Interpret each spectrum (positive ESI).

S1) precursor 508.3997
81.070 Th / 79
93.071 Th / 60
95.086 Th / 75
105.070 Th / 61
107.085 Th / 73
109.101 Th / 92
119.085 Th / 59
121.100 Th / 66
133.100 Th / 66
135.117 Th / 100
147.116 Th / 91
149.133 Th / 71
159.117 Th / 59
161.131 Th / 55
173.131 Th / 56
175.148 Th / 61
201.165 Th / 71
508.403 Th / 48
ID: Composition C30H54NO5+; not identified further. Retention 9.9 min.
Assigned peaks: 81.070 C6H9+ | 95.086 C7H11+ | 105.070 C8H9+ | 107.085 C8H11+ | 109.101 C8H13+ | 119.085 C9H11+ | 135.117 C10H15+ | 147.116 C11H15+ | 149.133 C11H17+ | 159.117 C12H15+ | 161.131 C12H17+ | 173.131 C13H17+ | 175.148 C13H19+ | 508.403 precursor

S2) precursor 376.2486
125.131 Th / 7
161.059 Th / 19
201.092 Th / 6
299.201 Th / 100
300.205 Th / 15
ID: No confident match or formula. Retention 9.9 min.

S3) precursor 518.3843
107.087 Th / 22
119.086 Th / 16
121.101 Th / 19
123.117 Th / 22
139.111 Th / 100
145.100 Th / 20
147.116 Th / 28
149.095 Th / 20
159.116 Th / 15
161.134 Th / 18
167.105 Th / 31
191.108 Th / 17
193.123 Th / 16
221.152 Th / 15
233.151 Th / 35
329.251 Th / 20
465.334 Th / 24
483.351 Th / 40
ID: Likely formula C31H48O5 ([M+NH4]+, ion C31H52NO5+). Retention 10.0 min.
Assigned peaks: 119.086 C9H11+ | 123.117 C9H15+ | 139.111 C9H15O+ | 145.100 C11H13+ | 147.116 C11H15+ | 149.095 C10H13O+ | 159.116 C12H15+ | 167.105 C10H15O2+ | 221.152 C14H21O2+ | 465.334 C31H45O3+ (2 H2O + NH3 lost)

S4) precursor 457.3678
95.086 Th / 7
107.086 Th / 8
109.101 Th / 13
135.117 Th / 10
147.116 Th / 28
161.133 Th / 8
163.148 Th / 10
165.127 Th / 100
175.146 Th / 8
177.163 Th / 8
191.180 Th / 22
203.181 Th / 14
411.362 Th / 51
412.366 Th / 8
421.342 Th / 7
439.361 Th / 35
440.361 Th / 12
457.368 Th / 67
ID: Likely formula C30H48O3 ([M+H]+, ion C30H49O3+). Likely class: Prenol lipids. Retention 10.1 min.
Assigned peaks: 95.086 C7H11+ | 109.101 C8H13+ | 135.117 C10H15+ | 147.116 C11H15+ | 163.148 C12H19+ | 165.127 C11H17O+ | 177.163 C13H21+ | 191.180 C14H23+ | 411.362 C29H47O+ (CH2O2 lost) | 457.368 precursor
Ranked candidates for C30H48O3 [M+H]+: Oleanolic acid, CC1(C)CCC2(C(=O)O)CCC3(C)C(=CCC4C5(C)CCC(O)C(C)(C)C5CCC43C)C2C1: 0.11 | Betulinic Acid, C=C(C)C1CCC2(C(=O)O)CCC3(C)C(CCC4C5(C)CCC(O)C(C)(C)C5CCC43C)C12: 0.06 | Ursolic acid, CC1CCC2(C(=O)O)CCC3(C)C(=CCC4C5(C)CCC(O)C(C)(C)C5CCC43C)C2C1C: 0.06 | Katonic acid, CC1(C(=O)O)CCC2(C)CCC3(C)C(=CCC4C5(C)CCC(O)C(C)(C)C5CCC43C)C2C1: 0.03 | none of these: 0.74

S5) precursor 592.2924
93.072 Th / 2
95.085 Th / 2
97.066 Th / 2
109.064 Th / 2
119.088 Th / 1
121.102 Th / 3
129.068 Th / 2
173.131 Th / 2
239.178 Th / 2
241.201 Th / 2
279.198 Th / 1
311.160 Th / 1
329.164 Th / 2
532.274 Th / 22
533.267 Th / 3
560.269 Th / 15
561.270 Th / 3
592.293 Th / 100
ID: No annotation. Retention 10.2 min.

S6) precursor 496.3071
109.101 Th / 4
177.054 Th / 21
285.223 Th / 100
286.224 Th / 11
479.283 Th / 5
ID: Unknown. Retention 10.3 min.

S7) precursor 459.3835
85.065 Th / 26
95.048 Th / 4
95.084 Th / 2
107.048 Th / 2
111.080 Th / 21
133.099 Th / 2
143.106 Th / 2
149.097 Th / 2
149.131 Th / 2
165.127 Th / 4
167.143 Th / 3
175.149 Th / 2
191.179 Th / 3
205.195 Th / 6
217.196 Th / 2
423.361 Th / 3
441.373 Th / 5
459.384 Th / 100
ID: Composition C30H51O3+; not identified further. Retention 10.3 min.
Assigned peaks: 85.065 C5H9O+ | 95.084 C7H11+ | 107.048 C7H7O+ | 111.080 C7H11O+ | 143.106 C8H15O2+ | 149.097 C10H13O+ | 165.127 C11H17O+ | 167.143 C11H19O+ | 191.179 C14H23+ | 205.195 C15H25+ | 423.361 C30H47O+ (2 H2O lost) | 441.373 C30H49O2+ (H2O lost) | 459.384 precursor

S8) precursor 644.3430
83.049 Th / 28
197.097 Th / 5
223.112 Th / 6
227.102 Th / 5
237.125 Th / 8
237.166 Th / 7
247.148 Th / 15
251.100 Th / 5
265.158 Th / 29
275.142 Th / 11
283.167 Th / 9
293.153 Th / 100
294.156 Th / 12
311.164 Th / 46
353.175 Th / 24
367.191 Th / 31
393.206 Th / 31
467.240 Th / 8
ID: Likely formula C35H46O10 ([M+NH4]+, ion C35H50NO10+). Likely class: Prenol lipids. Retention 10.6 min.
Assigned peaks: 83.049 C5H7O+ | 223.112 C16H15O+ | 247.148 C19H19+ | 265.158 C19H21O+ | 275.142 C20H19O+ | 293.153 C20H21O2+ | 311.164 C20H23O3+ | 353.175 C22H25O4+ | 393.206 C25H29O4+ | 467.240 C28H35O6+

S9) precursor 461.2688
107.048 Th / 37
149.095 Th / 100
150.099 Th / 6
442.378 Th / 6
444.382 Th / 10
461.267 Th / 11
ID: Composition C30H37O4+; not identified further. This ion alone may not settle the call. Retention 10.6 min.
Assigned peaks: 107.048 C7H7O+ | 149.095 C10H13O+ | 461.267 precursor

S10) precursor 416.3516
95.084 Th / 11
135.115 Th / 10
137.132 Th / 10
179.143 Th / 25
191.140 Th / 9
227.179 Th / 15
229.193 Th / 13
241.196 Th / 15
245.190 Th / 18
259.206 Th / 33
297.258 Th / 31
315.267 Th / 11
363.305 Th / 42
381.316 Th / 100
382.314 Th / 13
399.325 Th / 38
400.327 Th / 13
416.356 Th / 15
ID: Likely formula C27H42O2 ([M+NH4]+, ion C27H46NO2+). Retention 10.7 min.
Assigned peaks: 137.132 C10H17+ | 179.143 C12H19O+ | 227.179 C17H23+ | 245.190 C17H25O+ | 259.206 C18H27O+ | 297.258 C22H33+ | 315.267 C22H35O+ | 363.305 C27H39+ (2 H2O + NH3 lost) | 381.316 C27H41O+ (H2O + NH3 lost) | 399.325 C27H43O2+ (NH3 lost) | 416.356 precursor

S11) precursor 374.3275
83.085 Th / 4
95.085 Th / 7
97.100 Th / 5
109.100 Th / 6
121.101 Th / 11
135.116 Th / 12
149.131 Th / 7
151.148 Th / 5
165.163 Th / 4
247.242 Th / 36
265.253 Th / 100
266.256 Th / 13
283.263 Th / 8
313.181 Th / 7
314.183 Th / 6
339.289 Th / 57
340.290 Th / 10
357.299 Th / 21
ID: [M+NH4]+ of MG 18:1, C21H40O4. Retention 10.7 min.
Assigned peaks: 83.085 C6H11+ | 95.085 C7H11+ | 97.100 C7H13+ | 109.100 C8H13+ | 135.116 C10H15+ | 149.131 C11H17+ | 151.148 C11H19+ | 165.163 C12H21+ | 247.242 C18H31+ | 265.253 C18H33O+ | 283.263 C18H35O2+ (C3H9NO2 lost) | 339.289 C21H39O3+ (H2O + NH3 lost) | 357.299 C21H41O4+ (NH3 lost)

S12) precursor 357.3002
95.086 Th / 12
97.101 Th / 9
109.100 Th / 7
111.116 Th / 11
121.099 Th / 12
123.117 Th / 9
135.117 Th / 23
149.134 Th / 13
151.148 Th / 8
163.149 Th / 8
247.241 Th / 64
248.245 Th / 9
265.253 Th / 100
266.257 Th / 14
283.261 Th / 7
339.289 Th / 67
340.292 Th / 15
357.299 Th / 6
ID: [M+H]+ of MG 18:1, C21H40O4; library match, given at the level the spectrum supports. Double-bond position and branching are not determined. Class: monoacylglycerol. Co-elutes with S11, which gives this ion as a fragment: possibly formed in the source. Retention 10.7 min.
Assigned peaks: 95.086 C7H11+ | 97.101 C7H13+ | 109.100 C8H13+ | 111.116 C8H15+ | 123.117 C9H15+ | 135.117 C10H15+ | 151.148 C11H19+ | 247.241 C18H31+ | 265.253 C18H33O+ (C3H8O3 lost) | 339.289 C21H39O3+ (H2O lost) | 357.299 precursor

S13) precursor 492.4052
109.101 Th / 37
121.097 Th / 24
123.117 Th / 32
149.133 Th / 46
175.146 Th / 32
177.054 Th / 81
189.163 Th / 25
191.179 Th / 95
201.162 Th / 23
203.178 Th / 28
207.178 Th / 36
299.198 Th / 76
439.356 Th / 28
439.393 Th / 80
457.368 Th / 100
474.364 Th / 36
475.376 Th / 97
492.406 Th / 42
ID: Likely formula C30H50O4 ([M+NH4]+, ion C30H54NO4+). Retention 10.8 min.
Assigned peaks: 109.101 C8H13+ | 123.117 C9H15+ | 149.133 C11H17+ | 177.054 C10H9O3+ | 189.163 C14H21+ | 191.179 C14H23+ | 201.162 C15H21+ | 203.178 C15H23+ | 439.356 C30H47O2+ (2 H2O + NH3 lost) | 457.368 C30H49O3+ (H2O + NH3 lost) | 475.376 C30H51O4+ (NH3 lost) | 492.406 precursor

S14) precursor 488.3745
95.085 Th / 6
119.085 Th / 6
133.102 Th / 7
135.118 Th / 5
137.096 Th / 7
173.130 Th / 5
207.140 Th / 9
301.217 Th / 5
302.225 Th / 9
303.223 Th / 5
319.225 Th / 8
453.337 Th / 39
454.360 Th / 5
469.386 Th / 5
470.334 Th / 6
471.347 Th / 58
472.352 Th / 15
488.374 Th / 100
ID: Composition C30H50NO4+; not identified further. Retention 10.8 min.
Assigned peaks: 95.085 C7H11+ | 119.085 C9H11+ | 137.096 C9H13O+ | 302.225 C20H30O2+• | 319.225 C20H31O3+ | 453.337 C30H45O3+ (H2O + NH3 lost) | 471.347 C30H47O4+ (NH3 lost) | 488.374 precursor
Ranked candidates for C30H46O4 [M+NH4]+: Gypsogenin, CC1(C)CCC2(C(=O)O)CCC3(C)C(=CCC4C5(C)CCC(O)C(C)(C=O)C5CCC43C)C2C1: 0.15 | none of these: 0.85

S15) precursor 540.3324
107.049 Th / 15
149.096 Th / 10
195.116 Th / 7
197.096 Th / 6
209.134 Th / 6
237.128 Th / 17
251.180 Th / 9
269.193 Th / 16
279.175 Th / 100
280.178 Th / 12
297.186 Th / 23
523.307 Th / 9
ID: Likely formula C32H42O6 ([M+NH4]+, ion C32H46NO6+). Likely class: Prenol lipids. Retention 10.9 min.
Assigned peaks: 107.049 C7H7O+ | 149.096 C10H13O+ | 195.116 C15H15+ | 197.096 C14H13O+ | 237.128 C17H17O+ | 279.175 C20H23O+

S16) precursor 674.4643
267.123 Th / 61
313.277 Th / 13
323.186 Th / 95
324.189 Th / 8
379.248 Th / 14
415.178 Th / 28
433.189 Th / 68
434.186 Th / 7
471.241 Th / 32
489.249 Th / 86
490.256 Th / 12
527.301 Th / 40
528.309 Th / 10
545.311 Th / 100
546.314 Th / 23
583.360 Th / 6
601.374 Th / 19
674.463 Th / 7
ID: Composition C39H64NO8+; not identified further. Likely class: Benzene and substituted derivatives. Retention 11.3 min.
Assigned peaks: 267.123 C14H19O5+ | 323.186 C21H25NO2+• | 379.248 C22H35O5+ | 489.249 C27H37O8+ | 490.256 C27H38O8+• | 545.311 C31H45O8+ | 601.374 C35H53O8+ (C4H11N lost) | 674.463 precursor

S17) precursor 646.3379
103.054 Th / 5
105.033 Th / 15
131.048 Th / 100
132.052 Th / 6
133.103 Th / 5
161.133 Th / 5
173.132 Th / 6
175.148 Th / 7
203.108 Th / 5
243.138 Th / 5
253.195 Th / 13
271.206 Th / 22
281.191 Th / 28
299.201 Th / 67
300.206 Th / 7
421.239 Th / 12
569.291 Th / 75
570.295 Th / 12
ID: Likely formula C38H44O8 ([M+NH4]+, ion C38H48NO8+). Retention 11.3 min.
Assigned peaks: 103.054 C8H7+ | 105.033 C7H5O+ | 131.048 C9H7O+ | 161.133 C12H17+ | 173.132 C13H17+ | 175.148 C13H19+ | 243.138 C16H19O2+ | 253.195 C19H25+ | 299.201 C20H27O2+ | 421.239 C30H31NO+•

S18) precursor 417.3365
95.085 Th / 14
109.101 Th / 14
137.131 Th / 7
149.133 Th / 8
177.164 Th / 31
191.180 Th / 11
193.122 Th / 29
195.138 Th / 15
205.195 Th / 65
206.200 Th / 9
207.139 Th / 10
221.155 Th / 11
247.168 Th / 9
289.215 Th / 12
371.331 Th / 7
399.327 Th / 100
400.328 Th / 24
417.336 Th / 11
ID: Composition C27H45O3+; not identified further. Retention 11.3 min.
Assigned peaks: 95.085 C7H11+ | 109.101 C8H13+ | 149.133 C11H17+ | 177.164 C13H21+ | 191.180 C14H23+ | 193.122 C12H17O2+ | 195.138 C12H19O2+ | 205.195 C15H25+ | 247.168 C16H23O2+ | 289.215 C19H29O2+ | 371.331 C26H43O+ (CH2O2 lost) | 399.327 C27H43O2+ (H2O lost) | 417.336 precursor

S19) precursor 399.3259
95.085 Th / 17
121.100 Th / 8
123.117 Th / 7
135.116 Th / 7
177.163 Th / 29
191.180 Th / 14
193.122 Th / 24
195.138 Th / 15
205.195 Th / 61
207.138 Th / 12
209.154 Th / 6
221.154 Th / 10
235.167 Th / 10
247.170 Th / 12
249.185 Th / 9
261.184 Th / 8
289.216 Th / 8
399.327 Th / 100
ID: Composition C27H43O2+; not identified further. May be an in-source fragment of S18. Retention 11.3 min.
Assigned peaks: 95.085 C7H11+ | 123.117 C9H15+ | 135.116 C10H15+ | 177.163 C13H21+ | 191.180 C14H23+ | 193.122 C12H17O2+ | 195.138 C12H19O2+ | 205.195 C15H25+ | 207.138 C13H19O2+ | 209.154 C13H21O2+ | 221.154 C14H21O2+ | 249.185 C16H25O2+ | 261.184 C17H25O2+ | 289.216 C19H29O2+ | 399.327 precursor

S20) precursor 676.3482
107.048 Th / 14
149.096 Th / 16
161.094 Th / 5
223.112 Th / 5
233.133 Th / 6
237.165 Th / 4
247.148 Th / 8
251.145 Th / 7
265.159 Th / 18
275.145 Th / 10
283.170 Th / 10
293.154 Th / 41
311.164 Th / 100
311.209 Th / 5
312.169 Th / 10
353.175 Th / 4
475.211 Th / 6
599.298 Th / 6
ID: Likely formula C39H46O9 ([M+NH4]+, ion C39H50NO9+). Likely class: Prenol lipids. Retention 11.4 min.
Assigned peaks: 107.048 C7H7O+ | 149.096 C10H13O+ | 223.112 C16H15O+ | 247.148 C19H19+ | 265.159 C19H21O+ | 283.170 C19H23O2+ | 293.154 C20H21O2+ | 311.164 C20H23O3+ | 353.175 C22H25O4+ | 475.211 C29H31O6+ | 599.298 C37H43O7+ (C2H7NO2 lost)

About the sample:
Species: Euphorbia segetalis
Mass spectrometer: Maxis II q-TOF
Preparation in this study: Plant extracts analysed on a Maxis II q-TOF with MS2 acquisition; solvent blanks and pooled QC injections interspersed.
Title: Various plant parts
